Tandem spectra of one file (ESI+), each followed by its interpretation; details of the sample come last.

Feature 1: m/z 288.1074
[69.034, 10] [C4H5O+]
[70.065, 17] [C4H8N+]
[84.045, 8] [C4H6NO+]
[97.028, 9] [C5H5O2+]
[99.044, 9] [C5H7O2+]
[130.050, 8] [C5H8NO3+]
[136.040, 13] [C7H6NO2+]
[148.040, 9] [C8H6NO2+]
[154.050, 23] [C7H8NO3+]
[166.050, 59] [C8H8NO3+]
[175.119, 8]
[180.066, 13] [C9H10NO3+]
[225.980, 11]
[234.076, 11] [C12H12NO4+ (loss of 3 H2O)]
[248.996, 8]
[252.087, 29] [C12H14NO5+ (loss of 2 H2O)]
[270.097, 44] [C12H16NO6+ (loss of H2O)]
[288.108, 100] [C12H18NO7+ (precursor)]
Call: Likely formula C12H17NO7 ([M+H]+, ion C12H18NO7+). Estimated probability 0.98. It comes off at 0.3 min.
Structure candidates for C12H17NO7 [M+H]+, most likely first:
- O=C(O)c1ccc(O)c(NCC(O)C(O)C(O)CO)c1: 30%
- other: 70%

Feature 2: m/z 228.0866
[114.066, 2]
[136.040, 4] [C7H6NO2+ (loss of C3H8O3)]
[146.060, 3]
[148.039, 11] [C8H6NO2+ (loss of C2H8O3)]
[152.034, 3]
[153.042, 5]
[154.050, 2]
[162.055, 5] [C9H8NO2+ (loss of CH6O3)]
[164.071, 5] [C9H10NO2+ (loss of CH2O2 + H2O)]
[166.050, 64] [C8H8NO3+ (loss of C2H6O2)]
[167.053, 7]
[174.055, 17] [C10H8NO2+ (loss of 3 H2O)]
[180.066, 7] [C9H10NO3+ (loss of CH4O2)]
[192.066, 50] [C10H10NO3+ (loss of 2 H2O)]
[193.069, 6]
[210.076, 91] [C10H12NO4+ (loss of H2O)]
[211.080, 11]
[228.087, 100] [C10H14NO5+ (precursor)]
Call: Likely formula C10H13NO5 ([M+H]+, ion C10H14NO5+). Likely class: Benzene and substituted derivatives. Estimated probability 1.00. It comes off at 0.3 min.

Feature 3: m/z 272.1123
[55.055, 10] [C4H7+]
[57.034, 3] [C3H5O+]
[71.049, 9] [C4H7O+]
[83.049, 13] [C5H7O+]
[97.028, 5] [C5H5O2+]
[101.060, 20] [C5H9O2+]
[110.060, 4] [C6H8NO+]
[130.050, 8] [C5H8NO3+]
[136.040, 14] [C7H6NO2+]
[148.040, 4] [C8H6NO2+]
[154.050, 37] [C7H8NO3+]
[166.050, 45] [C8H8NO3+]
[167.053, 4]
[215.094, 11]
[218.081, 6] [C12H12NO3+ (loss of 3 H2O)]
[236.092, 11] [C12H14NO4+ (loss of 2 H2O)]
[254.102, 24] [C12H16NO5+ (loss of H2O)]
[272.112, 100] [C12H18NO6+ (precursor)]
Call: Likely formula C12H17NO6 ([M+H]+, ion C12H18NO6+). Estimated probability 0.93. It comes off at 0.3 min.

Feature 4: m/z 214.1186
[55.055, 2]
[70.065, 100] [C4H8N+]
[82.065, 11] [C5H8N+]
[100.076, 2]
[101.060, 3]
[114.066, 10] [C4H8N3O+]
[122.060, 3]
[128.951, 2]
[152.071, 3]
[154.086, 2]
[157.050, 3]
[168.066, 2]
[169.134, 3]
[196.061, 3]
[196.109, 13] [C9H14N3O2+ (loss of H2O)]
[197.093, 3]
[198.076, 3]
[214.118, 28] [C9H16N3O3+ (precursor)]
Call: Likely formula C9H15N3O3 ([M+H]+, ion C9H16N3O3+). Estimated probability 0.70. It comes off at 0.4 min.

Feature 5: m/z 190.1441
[55.055, 10] [C4H7+]
[72.081, 18] [C4H10N+]
[73.065, 4] [C4H9O+]
[84.044, 7] [C4H6NO+]
[84.081, 4] [C5H10N+]
[86.060, 11] [C4H8NO+]
[90.091, 9] [C4H12NO+]
[100.076, 8] [C5H10NO+ (loss of C4H10O2)]
[101.060, 23] [C5H9O2+ (loss of C4H11NO)]
[102.055, 5] [C4H8NO2+ (loss of C5H12O)]
[112.076, 7] [C6H10NO+ (loss of C3H10O2)]
[118.086, 7] [C5H12NO2+ (loss of C4H8O)]
[130.050, 20]
[130.087, 5] [C6H12NO2+ (loss of C3H8O)]
[148.061, 4]
[154.123, 23] [C9H16NO+ (loss of 2 H2O)]
[172.133, 21] [C9H18NO2+ (loss of H2O)]
[190.144, 100] [C9H20NO3+ (precursor)]
Call: Likely formula C9H19NO3 ([M+H]+, ion C9H20NO3+). Estimated probability 0.97. It comes off at 0.4 min.
Structure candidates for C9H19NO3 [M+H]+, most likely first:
- CC(O)C(C)NCCCCC(=O)O (in silico): 8%
- 5-(4-hydroxybutylamino)pentanoic acid, O=C(O)CCCCNCCCCO: 7%
- other: 85%

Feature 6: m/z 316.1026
[136.040, 12] [C7H6NO2+]
[154.050, 5] [C7H8NO3+]
[160.039, 12]
[164.034, 6] [C8H6NO3+]
[166.050, 32] [C8H8NO3+]
[178.050, 21] [C9H8NO3+]
[188.035, 6]
[190.050, 9] [C10H8NO3+]
[202.050, 7] [C11H8NO3+]
[208.061, 12] [C10H10NO4+]
[220.060, 5] [C11H10NO4+ (loss of C2H8O4)]
[232.060, 4] [C12H10NO4+ (loss of CH8O4)]
[244.060, 5] [C13H10NO4+ (loss of H8O4)]
[262.071, 11] [C13H12NO5+ (loss of 3 H2O)]
[280.081, 20] [C13H14NO6+ (loss of 2 H2O)]
[298.092, 100] [C13H16NO7+ (loss of H2O)]
[299.096, 17]
[316.102, 7] [C13H18NO8+ (precursor)]
Call: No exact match. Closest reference: a known compound, O=C(O)c1ccc(O)c(NCC(O)C(O)C(O)CO)c1 ([M+H]+ 288.1078), shifted by +27.9949 (+CO). Likely C13H17NO8, observed as [M+H]+. The link is tentative. It comes off at 0.4 min.

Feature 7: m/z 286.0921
[70.065, 8] [C4H8N+]
[134.060, 8] [C8H8NO+]
[140.071, 12] [C7H10NO2+]
[160.039, 35] [C9H6NO2+]
[166.050, 10] [C8H8NO3+]
[178.050, 38] [C9H8NO3+]
[187.108, 9]
[188.035, 11] [C10H6NO3+ (loss of C2H10O4)]
[190.050, 26] [C10H8NO3+ (loss of C2H8O4)]
[208.061, 41] [C10H10NO4+ (loss of C2H6O3)]
[211.108, 41]
[214.050, 8] [C12H8NO3+ (loss of H8O4)]
[222.076, 10] [C11H12NO4+ (loss of CH2O2 + H2O)]
[232.060, 24] [C12H10NO4+ (loss of 3 H2O)]
[250.071, 27] [C12H12NO5+ (loss of 2 H2O)]
[268.082, 100] [C12H14NO6+ (loss of H2O)]
[269.085, 13]
[269.113, 25]
Call: Likely formula C12H15NO7 ([M+H]+, ion C12H16NO7+). Estimated probability 0.97. It comes off at 0.4 min.

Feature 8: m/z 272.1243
[70.065, 6] [C4H8N+]
[84.960, 4]
[85.040, 6] [C3H5N2O+]
[100.076, 100] [C5H10NO+]
[101.060, 11] [C5H9O2+]
[101.079, 5]
[113.035, 5] [C4H5N2O2+]
[118.086, 12] [C5H12NO2+]
[127.051, 4]
[128.071, 5] [C6H10NO2+]
[155.045, 27] [C6H7N2O3+]
[156.066, 15] [C7H10NO3+]
[166.050, 7] [C8H8NO3+]
[184.061, 4]
[192.911, 4]
[215.095, 7]
[254.114, 4] [C11H16N3O4+ (loss of H2O)]
[272.125, 12] [C11H18N3O5+ (precursor)]
Call: Likely formula C11H17N3O5 ([M+H]+, ion C11H18N3O5+). Estimated probability 0.81. It comes off at 0.4 min.

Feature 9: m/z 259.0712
[70.065, 1]
[84.081, 1]
[86.060, 2]
[86.097, 1]
[99.044, 1]
[113.035, 1]
[115.087, 1]
[118.087, 1]
[127.050, 2] [C5H7N2O2+]
[128.107, 1]
[197.071, 3] [C12H9N2O+ (loss of CH2O3)]
[201.079, 1]
[228.097, 1]
[241.061, 40] [C13H9N2O3+ (loss of H2O)]
[241.118, 1]
[242.045, 3] [C13H8NO4+ (loss of NH3)]
[242.064, 8]
[259.071, 100] [C13H11N2O4+ (precursor)]
Call: The ion is C13H11N2O4+. Estimated probability 0.92. It comes off at 0.4 min.

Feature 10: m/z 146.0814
[60.081, 9]
[69.034, 3] [C4H5O+ (loss of C2H7NO2)]
[84.045, 12]
[84.081, 4]
[86.060, 100] [C4H8NO+ (loss of C2H4O2)]
[87.044, 23] [C4H7O2+ (loss of C2H5NO)]
[87.063, 5]
[100.076, 2]
[100.112, 19]
[101.060, 3]
[102.055, 4]
[104.071, 3] [C4H10NO2+ (loss of C2H2O)]
[122.020, 3]
[123.965, 3]
[128.071, 8]
[130.050, 5]
Call: Tentative: 4-acetamidobutanoate (C6H11NO3, [M+H]+), OC(=O)CCCN=C(C)O, or a close isomer. It comes off at 0.4 min.

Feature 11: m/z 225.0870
[55.055, 3]
[72.045, 8] [C3H6NO+]
[101.060, 5] [C5H9O2+]
[108.044, 4]
[125.071, 2]
[126.055, 5] [C6H8NO2+ (loss of C4H5NO2)]
[136.040, 13] [C7H6NO2+ (loss of C3H7NO2)]
[154.050, 100] [C7H8NO3+ (loss of C3H5NO)]
[155.053, 10]
[166.050, 20] [C8H8NO3+ (loss of C2H5NO)]
[178.050, 16] [C9H8NO3+ (loss of CH5NO)]
[178.087, 3]
[196.061, 4]
[207.077, 6] [C10H11N2O3+ (loss of H2O)]
[208.061, 8] [C10H10NO4+ (loss of NH3)]
[208.097, 3]
[209.092, 4]
[225.087, 23] [C10H13N2O4+ (precursor)]
Call: Likely formula C10H12N2O4 ([M+H]+, ion C10H13N2O4+). Estimated probability 0.97. It comes off at 0.5 min.
Structure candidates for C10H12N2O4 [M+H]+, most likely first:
- 3-(3-aminopropanoylamino)-4-hydroxybenzoic acid, NCCC(=O)Nc1cc(C(=O)O)ccc1O: 18%
- 5-(3-aminopropanoylamino)-2-hydroxybenzoic acid, NCCC(=O)Nc1ccc(O)c(C(=O)O)c1: 11%
- NCCC(=O)c1cc(O)c(O)cc1NC=O (in silico): 3%
- other: 68%

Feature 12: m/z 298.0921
[55.055, 13] [C4H7+]
[81.034, 12] [C5H5O+]
[101.060, 13] [C5H9O2+]
[118.086, 12] [C5H12NO2+]
[166.050, 19] [C8H8NO3+]
[166.072, 17]
[178.050, 12] [C9H8NO3+]
[181.098, 12]
[190.050, 18] [C10H8NO3+]
[202.050, 30] [C11H8NO3+ (loss of C2H8O4)]
[208.061, 48] [C10H10NO4+ (loss of C3H6O3)]
[220.060, 49] [C11H10NO4+ (loss of C2H6O3)]
[234.076, 12] [C12H12NO4+ (loss of CH2O2 + H2O)]
[244.060, 13]
[262.071, 33] [C13H12NO5+ (loss of 2 H2O)]
[280.082, 49] [C13H14NO6+ (loss of H2O)]
[282.097, 35]
[298.092, 100] [C13H16NO7+ (precursor)]
Call: The ion is C13H16NO7+. Estimated probability 1.00. It comes off at 0.5 min.
Structure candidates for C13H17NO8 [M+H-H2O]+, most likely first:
- O=C(O)c1ccc(O)c(NCC(=O)C(O)C(O)C(O)CO)c1 (in silico): 11%
- O=CC(Nc1cc(C(=O)O)ccc1O)C(O)C(O)C(O)CO (in silico): 3%
- other: 86%

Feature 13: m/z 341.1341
[70.065, 4] [C4H8N+]
[72.081, 2]
[81.034, 2]
[84.044, 3] [C4H6NO+]
[84.081, 4] [C5H10N+]
[116.071, 3] [C5H10NO2+]
[160.039, 4] [C9H6NO2+]
[178.050, 8] [C9H8NO3+]
[201.066, 5]
[213.123, 3] [C10H17N2O3+]
[219.077, 6] [C11H11N2O3+]
[243.076, 3] [C13H11N2O3+ (loss of C2H10O4)]
[252.991, 2]
[261.087, 4] [C13H13N2O4+ (loss of C2H8O3)]
[305.113, 4] [C15H17N2O5+ (loss of 2 H2O)]
[323.124, 62] [C15H19N2O6+ (loss of H2O)]
[324.127, 11]
[341.134, 100] [C15H21N2O7+ (precursor)]
Call: Tentative composition C15H21N2O7+. Estimated probability 0.68. It comes off at 0.5 min.

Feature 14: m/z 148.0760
[79.054, 12] [C6H7+ (loss of C3H3NO)]
[84.045, 61] [C4H6NO+ (loss of C5H4)]
[84.081, 5]
[89.940, 7]
[97.008, 9]
[102.055, 19]
[103.054, 24] [C8H7+ (loss of CH3NO)]
[107.049, 23] [C7H7O+ (loss of C2H3N)]
[107.950, 7]
[120.045, 7] [C7H6NO+ (loss of C2H4)]
[120.081, 20] [C8H10N+ (loss of CO)]
[122.020, 6]
[125.961, 6]
[130.050, 18]
[130.967, 17]
[131.049, 16] [C9H7O+ (loss of NH3)]
[133.053, 4]
[148.076, 100] [C9H10NO+ (precursor)]
Call: The ion is C9H10NO+. Estimated probability 0.99. It comes off at 0.5 min.

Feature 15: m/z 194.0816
[89.060, 2] [C4H9O2+]
[96.044, 5] [C5H6NO+ (loss of C5H6O2)]
[101.060, 2]
[103.054, 1]
[120.081, 7] [C8H10N+ (loss of C2H2O3)]
[135.044, 1]
[136.040, 1]
[148.076, 9] [C9H10NO+ (loss of CH2O2)]
[154.050, 3] [C7H8NO3+ (loss of C3H4)]
[170.914, 2]
[170.973, 2]
[172.952, 1]
[176.071, 44] [C10H10NO2+ (loss of H2O)]
[177.066, 1]
[177.074, 5]
[178.086, 2]
[188.925, 3]
[194.082, 100] [C10H12NO3+ (precursor)]
Call: The ion is C10H12NO3+. Estimated probability 0.99. It comes off at 0.5 min.

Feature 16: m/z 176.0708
[60.045, 30] [C2H6NO+]
[72.045, 30] [C3H6NO+]
[79.054, 11] [C6H7+ (loss of C4H3NO2)]
[81.034, 23] [C5H5O+ (loss of C5H5NO)]
[89.006, 14]
[103.054, 15] [C8H7+ (loss of C2H3NO2)]
[106.992, 14]
[118.032, 17]
[119.016, 9]
[120.081, 100] [C8H10N+ (loss of C2O2)]
[121.084, 9]
[125.003, 13]
[128.951, 20]
[146.962, 10]
[148.076, 89] [C9H10NO+ (loss of CO)]
[160.075, 9]
[172.952, 13]
[176.071, 63] [C10H10NO2+ (precursor)]
Call: The ion is C10H10NO2+. May be an in-source fragment. Estimated probability 0.98. It comes off at 0.5 min.

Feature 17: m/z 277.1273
[70.065, 7] [C4H8N+]
[81.034, 5] [C5H5O+]
[86.060, 5] [C4H8NO+]
[98.060, 4] [C5H8NO+]
[100.076, 7] [C5H10NO+]
[108.081, 11] [C7H10N+]
[124.076, 4] [C7H10NO+]
[126.092, 79] [C7H12NO+]
[201.092, 6]
[214.108, 8]
[224.056, 4]
[232.083, 5]
[242.066, 7]
[260.078, 10]
[260.129, 7]
[261.086, 9]
[262.107, 12]
[277.128, 100] [C11H18N4NaO3+ (precursor)]
Call: The ion is C11H18N4NaO3+. This ion alone may not settle the call. Estimated probability 0.92. It comes off at 0.5 min.

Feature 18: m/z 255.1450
[56.050, 6] [C3H6N+]
[70.065, 18] [C4H8N+]
[74.060, 68] [C3H8NO+]
[101.060, 5] [C5H9O2+]
[125.071, 6] [C6H9N2O+]
[126.055, 7] [C6H8NO2+]
[136.076, 5] [C8H10NO+]
[154.050, 8] [C7H8NO3+]
[164.071, 6] [C9H10NO2+ (loss of C2H9N3O)]
[167.118, 7] [C9H15N2O+ (loss of C2H4N2O2)]
[182.082, 5] [C9H12NO3+ (loss of C2H7N3)]
[192.066, 17]
[195.113, 100] [C10H15N2O2+ (loss of CH4N2O)]
[196.061, 9]
[196.117, 11]
[238.071, 18]
[238.119, 95] [C11H16N3O3+ (loss of NH3)]
[239.122, 8]
Call: Tentative composition C11H19N4O3+. Estimated probability 0.84. It comes off at 0.5 min.

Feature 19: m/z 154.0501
[51.941, 1]
[72.937, 4]
[80.050, 2] [C5H6N+ (loss of C2H2O3)]
[90.948, 1]
[95.086, 1]
[108.044, 8] [C6H6NO+ (loss of CH2O2)]
[110.060, 1]
[113.964, 10]
[131.975, 3]
[136.040, 41] [C7H6NO2+ (loss of H2O)]
[137.043, 3]
[138.019, 2] [C6H4NO3+ (loss of CH4)]
[149.962, 1]
[154.050, 100] [C7H8NO3+ (precursor)]
Call: Likely formula C7H7NO3 ([M+H]+, ion C7H8NO3+). Estimated probability 0.94. It comes off at 0.6 min.
Structure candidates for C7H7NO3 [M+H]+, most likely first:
- 5-Aminosalicylic acid, Nc1ccc(O)c(C(=O)O)c1: 43%
- Iso-maleimycin, O=C1NC(=O)C2=C1CC(O)C2: 6%
- 2-Amino-5-hydroxybenzoic acid, Nc1ccc(O)cc1C(=O)O: 6%
- 3-Hydroxyanthranilic acid, Nc1c(O)cccc1C(=O)O: 6%
- other: 39%

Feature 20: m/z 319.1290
[84.081, 2]
[111.044, 3]
[211.087, 20] [C13H11N2O+]
[212.091, 3]
[222.076, 2]
[223.086, 3]
[229.098, 8] [C13H13N2O2+ (loss of C3H6O3)]
[241.097, 3]
[257.092, 28] [C14H13N2O3+ (loss of C2H6O2)]
[258.096, 5]
[283.108, 2]
[301.118, 100] [C16H17N2O4+ (loss of H2O)]
[302.122, 17]
[319.129, 66] [C16H19N2O5+ (precursor)]
Call: Tentative composition C16H19N2O5+. Estimated probability 0.81. It comes off at 0.7 min.
Structure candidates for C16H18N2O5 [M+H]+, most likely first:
- OCc1cc2c([nH]c3ccccc32)c(C(O)C(O)C(O)CO)n1: 5%
- 1-(1H-perimidin-2-yl)pentane-1,2,3,4,5-pentol, OCC(O)C(O)C(O)C(O)C1=Nc2cccc3cccc(c23)N1: 5%
- other: 90%

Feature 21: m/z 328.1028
[70.065, 7] [C4H8N+]
[85.029, 5] [C4H5O2+]
[93.034, 5] [C6H5O+]
[97.029, 7] [C5H5O2+]
[111.044, 10] [C6H7O2+]
[129.055, 6] [C6H9O3+]
[136.040, 13] [C7H6NO2+]
[139.039, 6] [C7H7O3+]
[154.050, 100] [C7H8NO3+]
[155.054, 7]
[166.050, 6] [C8H8NO3+]
[172.076, 4] [C11H10NO+]
[250.071, 8] [C12H12NO5+ (loss of C2H6O3)]
[264.873, 7]
[292.082, 8] [C14H14NO6+ (loss of 2 H2O)]
[310.093, 8] [C14H16NO7+ (loss of H2O)]
[311.066, 8]
[328.103, 19] [C14H18NO8+ (precursor)]
Call: Likely formula C14H17NO8 ([M+H]+, ion C14H18NO8+). Estimated probability 0.84. It comes off at 0.7 min.

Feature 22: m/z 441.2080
[61.029, 9] [C2H5O2+]
[63.930, 4]
[69.034, 6] [C4H5O+]
[85.029, 100] [C4H5O2+]
[91.039, 8] [C3H7O3+]
[97.029, 21] [C5H5O2+]
[99.044, 10] [C5H7O2+]
[127.039, 39] [C6H7O3+]
[145.050, 73] [C6H9O4+]
[163.060, 18] [C6H11O5+]
[245.981, 5]
[262.128, 6]
[263.039, 5]
Call: Likely formula C17H29NO11 ([M+NH4]+, ion C17H33N2O11+). Estimated probability 0.99. It comes off at 0.7 min.
Structure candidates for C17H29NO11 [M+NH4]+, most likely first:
- Neolinustatin, CCC(C)(C#N)OC1OC(COC2OC(CO)C(O)C(O)C2O)C(O)C(O)C1O: 15%
- other: 85%

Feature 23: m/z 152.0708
[110.060, 85] [C6H8NO+ (loss of C2H2O)]
[111.044, 2]
[111.063, 6]
[134.060, 2]
[136.040, 8] [C7H6NO2+ (loss of CH4)]
[152.071, 100] [C8H10NO2+ (precursor)]
Call: The ion is C8H10NO2+. Estimated probability 1.00. It comes off at 0.7 min.

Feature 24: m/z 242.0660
[61.029, 8] [C2H5O2+]
[108.044, 3]
[110.060, 5] [C6H8NO+]
[123.044, 8] [C7H7O2+]
[136.040, 28] [C7H6NO2+]
[137.043, 3]
[152.034, 9] [C7H6NO3+ (loss of C3H6O3)]
[154.050, 100] [C7H8NO3+ (loss of C3H4O3)]
[155.053, 10]
[161.060, 4]
[165.091, 2]
[171.081, 3]
[180.029, 4]
[189.091, 7]
[206.045, 3]
[207.102, 3]
[224.055, 20] [C10H10NO5+ (loss of H2O)]
[242.066, 26] [C10H12NO6+ (precursor)]
Call: Likely formula C10H11NO6 ([M+H]+, ion C10H12NO6+). Estimated probability 0.96. It comes off at 0.8 min.

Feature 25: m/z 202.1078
[84.081, 5] [C5H10N+]
[86.097, 28] [C5H12N+]
[88.039, 5] [C3H6NO2+]
[100.076, 8] [C5H10NO+]
[109.065, 9] [C7H9O+ (loss of C2H7NO3)]
[112.076, 54] [C6H10NO+ (loss of C3H6O3)]
[116.071, 17] [C5H10NO2+ (loss of C4H6O2)]
[126.055, 5] [C6H8NO2+ (loss of C3H8O2)]
[132.970, 14]
[138.055, 13] [C7H8NO2+ (loss of C2H8O2)]
[144.066, 7] [C6H10NO3+ (loss of C3H6O)]
[144.102, 9] [C7H14NO2+ (loss of C2H2O2)]
[155.082, 5]
[156.102, 100] [C8H14NO2+ (loss of CH2O2)]
[157.105, 16]
[160.964, 8]
[162.076, 7] [C6H12NO4+ (loss of C3H4)]
[202.108, 5] [C9H16NO4+ (precursor)]
Call: The ion is C9H16NO4+. Likely class: Carboxylic acids and derivatives. Estimated probability 0.99. It comes off at 0.8 min.

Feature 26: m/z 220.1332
[55.055, 12] [C4H7+]
[90.977, 41]
[99.044, 5] [C5H7O2+]
[100.076, 22] [C5H10NO+]
[101.060, 17] [C5H9O2+]
[120.081, 57] [C8H10N+]
[140.162, 5]
[174.986, 6]
[176.071, 8] [C10H10NO2+ (loss of C3H8)]
[192.066, 5]
[196.932, 7]
[212.875, 5]
[220.133, 100] [C13H18NO2+ (precursor)]
Call: The ion is C13H18NO2+. Estimated probability 0.95. It comes off at 1.0 min.

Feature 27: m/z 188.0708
[72.081, 5]
[74.097, 14]
[81.034, 8] [C5H5O+]
[81.070, 5]
[83.086, 7]
[86.096, 6]
[109.065, 6]
[111.044, 5] [C6H7O2+ (loss of C5H3N)]
[111.081, 9]
[118.065, 16] [C8H8N+ (loss of C3H2O2)]
[125.060, 5]
[125.096, 7]
[144.081, 20] [C10H10N+ (loss of CO2)]
[146.060, 100] [C9H8NO+ (loss of C2H2O)]
[147.063, 16]
[169.097, 14]
[170.060, 9] [C11H8NO+ (loss of H2O)]
[188.071, 44] [C11H10NO2+ (precursor)]
Call: The ion is C11H10NO2+. Estimated probability 0.99. It comes off at 1.0 min.

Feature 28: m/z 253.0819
[72.045, 24] [C3H6NO+]
[87.044, 2]
[95.060, 3]
[100.039, 100] [C4H6NO2+]
[101.043, 3]
[101.060, 5] [C5H9O2+]
[112.087, 4]
[136.040, 4]
[140.034, 7] [C6H6NO3+]
[154.050, 41] [C7H8NO3+ (loss of C4H5NO2)]
[155.053, 2]
[211.072, 7] [C9H11N2O4+ (loss of C2H2O)]
Call: Likely formula C11H12N2O5 ([M+H]+, ion C11H13N2O5+). Estimated probability 0.98. It comes off at 1.2 min.
Structure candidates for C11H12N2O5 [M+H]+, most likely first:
- 5-[(2-acetamidoacetyl)amino]-2-hydroxybenzoic acid, CC(=O)NCC(=O)Nc1ccc(O)c(C(=O)O)c1: 25%
- 2-[(2-acetamidoacetyl)amino]-5-hydroxybenzoic acid, CC(=O)NCC(=O)Nc1ccc(O)cc1C(=O)O: 4%
- other: 71%

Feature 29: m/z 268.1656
[83.085, 8] [C6H11+]
[95.060, 100] [C5H7N2+]
[96.064, 9]
[112.087, 43] [C5H10N3+]
[118.086, 7] [C5H12NO2+]
[136.040, 9] [C7H6NO2+]
[136.062, 10]
[142.001, 7]
[151.075, 11] [C9H11O2+]
[154.050, 13] [C7H8NO3+]
[164.034, 36]
[176.107, 19] [C11H14NO+ (loss of C2H8N2O2)]
[204.102, 7] [C12H14NO2+ (loss of CH8N2O)]
[209.128, 13] [C11H17N2O2+ (loss of C2H5NO)]
[210.040, 17]
[222.112, 11] [C12H16NO3+ (loss of CH6N2)]
[250.155, 20] [C13H20N3O2+ (loss of H2O)]
[268.166, 87] [C13H22N3O3+ (precursor)]
Call: Likely formula C13H21N3O3 ([M+H]+, ion C13H22N3O3+). Estimated probability 0.79. It comes off at 1.2 min.
